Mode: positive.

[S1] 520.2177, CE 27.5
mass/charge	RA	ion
85.0294	4	C4H5O2+
107.0498	5	C7H7O+
137.0604	3	C8H9O2+
149.0596	9	C9H9O2+
151.0753	12	C9H11O2+
180.1027	4	C10H14NO2+
190.0863	56	C11H12NO2+
191.0944	14	C11H13NO2+•
192.1020	6	C11H14NO2+
208.0969	18	C11H14NO3+
249.0923	4	C17H13O2+
255.1023	5	C16H15O3+
277.0858	13	C18H13O3+
325.1335	4
327.1252	4
340.1541	17	C20H22NO4+ (C6H12O6 lost)
358.1648	35	C20H24NO5+ (C6H10O5 lost)
520.2200	100	C26H34NO10+ (precursor)
Which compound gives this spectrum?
Ion C26H34NO10+, likely [M+H]+ of C26H33NO10; structure open. Likely class: Organooxygen compounds.

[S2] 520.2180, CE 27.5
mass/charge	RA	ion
147.0441	5	C9H7O2+
149.0589	4	C9H9O2+
151.0753	11	C9H11O2+
167.0705	3	C9H11O3+
178.0863	3	C10H12NO2+
180.1015	5	C10H14NO2+
190.0862	49	C11H12NO2+
191.0942	12	C11H13NO2+•
192.1016	4	C11H14NO2+
208.0970	9	C11H14NO3+
249.0904	5	C17H13O2+
277.0854	9	C18H13O3+
309.1121	3	C19H17O4+
325.1314	3
340.1543	18	C20H22NO4+ (C6H12O6 lost)
358.1649	62	C20H24NO5+ (C6H10O5 lost)
520.2183	100	C26H34NO10+ (precursor)
Identity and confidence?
Ion C26H34NO10+, likely [M+H]+ of C26H33NO10; structure open. Likely class: Organooxygen compounds.

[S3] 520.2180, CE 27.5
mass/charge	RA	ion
147.0441	5	C9H7O2+
149.0589	4	C9H9O2+
151.0753	11	C9H11O2+
167.0705	3	C9H11O3+
178.0863	3	C10H12NO2+
180.1015	5	C10H14NO2+
190.0862	49	C11H12NO2+
191.0942	12	C11H13NO2+•
192.1016	4	C11H14NO2+
208.0970	9	C11H14NO3+
249.0904	5	C17H13O2+
277.0854	9	C18H13O3+
309.1121	3	C19H17O4+
325.1314	3
340.1543	18	C20H22NO4+ (C6H12O6 lost)
358.1649	62	C20H24NO5+ (C6H10O5 lost)
520.2183	100	C26H34NO10+ (precursor)
Identity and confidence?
Ion C26H34NO10+, likely [M+H]+ of C26H33NO10; structure open. Likely class: Organooxygen compounds.

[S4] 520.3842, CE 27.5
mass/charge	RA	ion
57.0708	34	C4H9+
67.0550	13	C5H7+
69.0343	32	C4H5O+
69.0706	5	C5H9+
71.0864	30	C5H11+
81.0341	16	C5H5O+
81.0705	19	C6H9+
83.0862	16	C6H11+
85.0292	22	C4H5O2+
85.1019	16	C6H13+
95.0860	29	C7H11+
97.0289	62	C5H5O2+
99.0445	8	C5H7O2+
109.0287	8	C6H5O2+
109.1014	19	C8H13+
123.1171	4	C9H15+
127.0391	23	C6H7O3+
145.0497	15	C6H9O4+
239.2367	29	C16H31O+
383.2787	18
401.2893	100	C22H41O6+ (C5H13NO2 lost)
Identity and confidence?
Ion C27H54NO8+, likely [M+NH4]+ of C27H50O8; structure open.

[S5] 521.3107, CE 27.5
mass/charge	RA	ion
67.0550	22	C5H7+
73.0291	22	C3H5O2+
81.0343	21	C5H5O+
81.0705	32	C6H9+
85.0290	15	C4H5O2+
91.0547	20	C7H7+
93.0705	32	C7H9+
95.0861	32	C7H11+
99.0446	100	C5H7O2+
105.0703	15	C8H9+
107.0859	19	C8H11+
109.1021	16	C8H13+
119.0856	19	C9H11+
131.0855	22	C10H11+
133.1015	19	C10H13+
145.1014	21	C11H13+
147.1169	15	C11H15+
369.2425	18	C24H33O3+ (C5H12O5 lost)
405.2628	20	C24H37O5+ (C5H8O3 lost)
485.2884	22	C29H41O6+ (2 H2O lost)
503.2998	29	C29H43O7+ (H2O lost)
521.3134	18	C29H45O8+ (precursor)
What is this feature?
Composition C29H45O8+; not identified further.

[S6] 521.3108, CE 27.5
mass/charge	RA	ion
67.0551	27	C5H7+
73.0292	17	C3H5O2+
79.0550	24	C6H7+
81.0343	28	C5H5O+
81.0706	36	C6H9+
85.0291	17	C4H5O2+
91.0548	18	C7H7+
93.0704	27	C7H9+
95.0861	32	C7H11+
99.0446	100	C5H7O2+
105.0703	20	C8H9+
107.0860	24	C8H11+
119.0860	23	C9H11+
121.1014	19	C9H13+
131.0856	19	C10H11+
133.1013	15	C10H13+
145.1013	18	C11H13+
147.1165	17	C11H15+
369.2408	16
387.2513	16
485.2893	24	C29H41O6+ (2 H2O lost)
503.2988	29	C29H43O7+ (H2O lost)
What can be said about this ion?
Composition C29H45O8+; not identified further.

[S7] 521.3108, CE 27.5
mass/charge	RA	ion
67.0551	32	C5H7+
79.0549	21	C6H7+
81.0343	32	C5H5O+
81.0707	53	C6H9+
85.0292	19	C4H5O2+
91.0549	30	C7H7+
93.0702	38	C7H9+
95.0860	35	C7H11+
99.0446	100	C5H7O2+
105.0704	29	C8H9+
107.0859	24	C8H11+
109.1016	22	C8H13+
119.0857	25	C9H11+
121.1014	31	C9H13+
131.0856	35	C10H11+
133.1011	25	C10H13+
145.1011	28	C11H13+
147.1169	20	C11H15+
405.2628	26	C24H37O5+ (C5H8O3 lost)
485.2917	31	C29H41O6+ (2 H2O lost)
503.2988	30	C29H43O7+ (H2O lost)
521.3083	21	C29H45O8+ (precursor)
What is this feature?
Composition C29H45O8+; not identified further.

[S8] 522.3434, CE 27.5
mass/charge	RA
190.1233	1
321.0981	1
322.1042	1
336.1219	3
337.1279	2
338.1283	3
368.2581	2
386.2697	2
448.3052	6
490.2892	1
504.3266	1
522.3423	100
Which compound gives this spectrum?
Unknown.

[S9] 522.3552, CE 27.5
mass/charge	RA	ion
60.0817	10	C3H10N+
86.0971	33	C5H12N+
104.1074	82	C5H14NO+
125.0000	20	C2H6O4P+
184.0734	100	C5H15NO4P+
504.3436	5	C26H51NO6P+ (H2O lost)
522.3555	59	C26H53NO7P+ (precursor)
Annotation?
lysophosphatidylcholine; LPC 18:1; C26H52NO7P; [M+H]+. Double-bond position and branching are not determined.

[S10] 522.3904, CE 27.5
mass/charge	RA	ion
109.1017	11	C8H13+
137.0966	5	C9H13O+
154.1227	100	C9H16NO+
171.1491	18	C9H19N2O+
289.2266	9	C18H29N2O+
307.2377	38	C18H31N2O2+
320.0916	6
322.1071	18
324.2636	6	C18H34N3O2+ (C11H18O3 lost)
334.2369	5	C20H32NO3+ (C9H20N2O2 lost)
336.1232	7
349.2845	5	C21H37N2O2+ (C8H15NO3 lost)
504.3782	6	C29H50N3O4+ (H2O lost)
522.3895	28	C29H52N3O5+ (precursor)
Annotation?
Ion C29H52N3O5+, likely [M+H]+ of C29H51N3O5; structure open.

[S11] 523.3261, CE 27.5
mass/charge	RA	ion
67.0550	39	C5H7+
69.0343	27	C4H5O+
79.0550	36	C6H7+
81.0707	50	C6H9+
91.0548	25	C7H7+
93.0705	48	C7H9+
95.0859	35	C7H11+
105.0704	45	C8H9+
107.0860	42	C8H11+
119.0857	44	C9H11+
121.1014	33	C9H13+
131.0853	44	C10H11+
133.1009	42	C10H13+
135.1171	30	C10H15+
145.1014	55	C11H13+
147.1170	42	C11H15+
159.1170	31	C12H15+
173.1325	33	C13H17+
259.2063	25	C18H27O+
385.2364	43
403.2480	39	C24H35O5+ (C5H12O3 lost)
421.2590	100	C24H37O6+ (C5H10O2 lost)
What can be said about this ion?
Composition C29H47O8+; not identified further. Likely class: Prenol lipids.

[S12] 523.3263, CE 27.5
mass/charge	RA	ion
67.0551	68	C5H7+
79.0550	64	C6H7+
81.0706	60	C6H9+
91.0546	64	C7H7+
93.0705	86	C7H9+
95.0861	60	C7H11+
105.0704	66	C8H9+
107.0859	86	C8H11+
119.0856	62	C9H11+
121.1013	44	C9H13+
131.0857	50	C10H11+
133.1012	93	C10H13+
145.1012	88	C11H13+
147.1167	62	C11H15+
157.1016	47	C12H13+
159.1167	79	C12H15+
161.1328	53	C12H17+
173.1324	42	C13H17+
259.2044	62
385.2375	45
403.2466	69	C24H35O5+ (C5H12O3 lost)
421.2586	100	C24H37O6+ (C5H10O2 lost)
What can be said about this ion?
Composition C29H47O8+; not identified further.

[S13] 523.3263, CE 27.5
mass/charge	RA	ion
67.0552	60	C5H7+
79.0550	51	C6H7+
81.0341	39	C5H5O+
81.0706	61	C6H9+
91.0547	42	C7H7+
93.0706	71	C7H9+
95.0863	45	C7H11+
99.0446	100	C5H7O2+
105.0704	57	C8H9+
107.0859	40	C8H11+
119.0857	65	C9H11+
121.1012	41	C9H13+
131.0855	62	C10H11+
133.1016	61	C10H13+
135.1173	48	C10H15+
145.1010	49	C11H13+
147.1166	58	C11H15+
159.1167	41	C12H15+
161.1328	33	C12H17+
259.2050	55	C18H27O+
403.2473	51	C24H35O5+ (C5H12O3 lost)
421.2588	63	C24H37O6+ (C5H10O2 lost)
Which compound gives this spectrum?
Composition C29H47O8+; not identified further.

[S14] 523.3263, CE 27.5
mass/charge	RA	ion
67.0551	38	C5H7+
69.0343	21	C4H5O+
69.0707	23	C5H9+
79.0549	21	C6H7+
81.0343	38	C5H5O+
81.0706	62	C6H9+
85.0291	19	C4H5O2+
93.0705	40	C7H9+
95.0861	43	C7H11+
99.0446	100	C5H7O2+
105.0704	22	C8H9+
107.0860	25	C8H11+
109.1014	22	C8H13+
119.0858	24	C9H11+
121.1012	23	C9H13+
131.0857	23	C10H11+
133.1016	23	C10H13+
371.2571	24	C24H35O3+ (C5H12O5 lost)
389.2714	22
407.2782	23	C24H39O5+ (C5H8O3 lost)
487.3045	27	C29H43O6+ (2 H2O lost)
505.3152	31	C29H45O7+ (H2O lost)
Best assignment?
Ion formula probably C29H47O8+.

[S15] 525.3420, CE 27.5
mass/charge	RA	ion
67.0551	54	C5H7+
69.0706	27	C5H9+
79.0550	37	C6H7+
81.0342	36	C5H5O+
81.0705	77	C6H9+
93.0703	70	C7H9+
95.0860	80	C7H11+
105.0704	50	C8H9+
107.0859	55	C8H11+
109.1015	43	C8H13+
119.0858	51	C9H11+
121.1015	46	C9H13+
131.0855	39	C10H11+
133.1012	47	C10H13+
135.1171	31	C10H15+
145.1014	49	C11H13+
147.1169	45	C11H15+
159.1171	34	C12H15+
345.2785	54	C23H37O2+ (C6H12O6 lost)
489.3211	63	C29H45O6+ (2 H2O lost)
507.3322	100	C29H47O7+ (H2O lost)
525.3495	48
What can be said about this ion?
Ion formula probably C29H49O8+.

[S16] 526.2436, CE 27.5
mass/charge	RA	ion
137.0598	10	C8H9O2+
143.0493	6	C10H7O+
175.0755	6	C11H11O2+
177.0782	4
192.1019	100	C11H14NO2+
526.2445	53	C29H36NO8+ (precursor)
Annotation?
Ion formula probably C29H36NO8+.

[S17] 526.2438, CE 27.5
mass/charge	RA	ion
137.0598	8	C8H9O2+
143.0492	4	C10H7O+
175.0750	5	C11H11O2+
177.0787	4
192.1020	100	C11H14NO2+
526.2444	46	C29H36NO8+ (precursor)
Annotation?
Ion formula probably C29H36NO8+.

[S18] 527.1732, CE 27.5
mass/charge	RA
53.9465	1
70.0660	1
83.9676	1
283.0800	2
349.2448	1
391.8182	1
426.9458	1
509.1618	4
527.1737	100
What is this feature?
No annotation.

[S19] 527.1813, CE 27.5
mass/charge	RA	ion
469.1401	6	C27H21N2O6+ (C3H6O lost)
483.1557	21	C28H23N2O6+ (C2H4O lost)
493.1392	3	C29H21N2O6+ (CH6O lost)
495.1558	11	C29H23N2O6+ (CH4O lost)
496.1244	2
497.1341	25	C28H21N2O7+ (C2H6 lost)
511.1497	44	C29H23N2O7+ (CH4 lost)
512.1587	12	C29H24N2O7+•
527.1813	100	C30H27N2O7+ (precursor)
Annotation?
Composition C30H27N2O7+; not identified further.

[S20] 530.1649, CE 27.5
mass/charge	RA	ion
175.0390	8	C10H7O3+
338.0664	6	C18H12NO6+ (C8H16O5 lost)
353.0894	35	C19H15NO6+•
368.1130	100	C20H18NO6+ (C6H10O5 lost)
514.1659	6
Best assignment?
Ion C26H28NO11+, likely [M+H]+ of C26H27NO11; structure open.

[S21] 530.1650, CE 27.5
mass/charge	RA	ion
319.0850	7
320.0915	31	C19H14NO4+
321.0992	7
334.1072	16	C20H16NO4+ (C6H12O7 lost)
335.1166	8
336.1228	88	C20H18NO4+ (C6H10O7 lost)
338.0660	21	C18H12NO6+ (C8H16O5 lost)
353.0893	86	C19H15NO6+•
368.1128	100	C20H18NO6+ (C6H10O5 lost)
530.1718	37	C26H28NO11+ (precursor)
Annotation?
Ion C26H28NO11+, likely [M+H]+ of C26H27NO11; structure open.

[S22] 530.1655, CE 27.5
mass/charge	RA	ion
69.0342	4	C4H5O+
85.0293	6	C4H5O2+
306.0758	18	C18H12NO4+
307.0839	11	C18H13NO4+•
321.0996	39	C19H15NO4+•
322.1073	100	C19H16NO4+
350.1024	24	C20H16NO5+ (C6H12O6 lost)
368.1128	45	C20H18NO6+ (C6H10O5 lost)
530.1652	92	C26H28NO11+ (precursor)
Identity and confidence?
Composition C26H28NO11+; not identified further.

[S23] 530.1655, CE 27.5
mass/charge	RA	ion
85.0291	5	C4H5O2+
162.0548	5	C9H8NO2+
306.0757	16	C18H12NO4+
307.0838	10	C18H13NO4+•
321.0993	35	C19H15NO4+•
322.1072	96	C19H16NO4+
350.1020	20	C20H16NO5+ (C6H12O6 lost)
368.1130	40	C20H18NO6+ (C6H10O5 lost)
530.1655	100	C26H28NO11+ (precursor)
Identity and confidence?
Composition C26H28NO11+; not identified further.

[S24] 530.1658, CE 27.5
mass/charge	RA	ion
69.0343	5	C4H5O+
70.0660	10	C4H8N+
85.0291	7	C4H5O2+
86.0970	22	C5H12N+
97.0289	4	C5H5O2+
128.1073	5	C7H14NO+
162.0548	7	C9H8NO2+
306.0755	15	C18H12NO4+
307.0836	12	C18H13NO4+•
321.0995	37	C19H15NO4+•
322.1072	100	C19H16NO4+
350.1022	24	C20H16NO5+ (C6H12O6 lost)
353.0901	4
368.1126	40	C20H18NO6+ (C6H10O5 lost)
530.1653	97	C26H28NO11+ (precursor)
Which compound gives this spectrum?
Composition C26H28NO11+; not identified further.

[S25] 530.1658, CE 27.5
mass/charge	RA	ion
69.0343	5	C4H5O+
70.0660	10	C4H8N+
85.0291	7	C4H5O2+
86.0970	22	C5H12N+
97.0289	4	C5H5O2+
128.1073	5	C7H14NO+
162.0548	7	C9H8NO2+
306.0755	15	C18H12NO4+
307.0836	12	C18H13NO4+•
321.0995	37	C19H15NO4+•
322.1072	100	C19H16NO4+
350.1022	24	C20H16NO5+ (C6H12O6 lost)
353.0901	4
368.1126	40	C20H18NO6+ (C6H10O5 lost)
530.1653	97	C26H28NO11+ (precursor)
What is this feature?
Composition C26H28NO11+; not identified further.

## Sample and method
Source given for the study: Coptis chinensis
Acquired on: Q Exactive
Title: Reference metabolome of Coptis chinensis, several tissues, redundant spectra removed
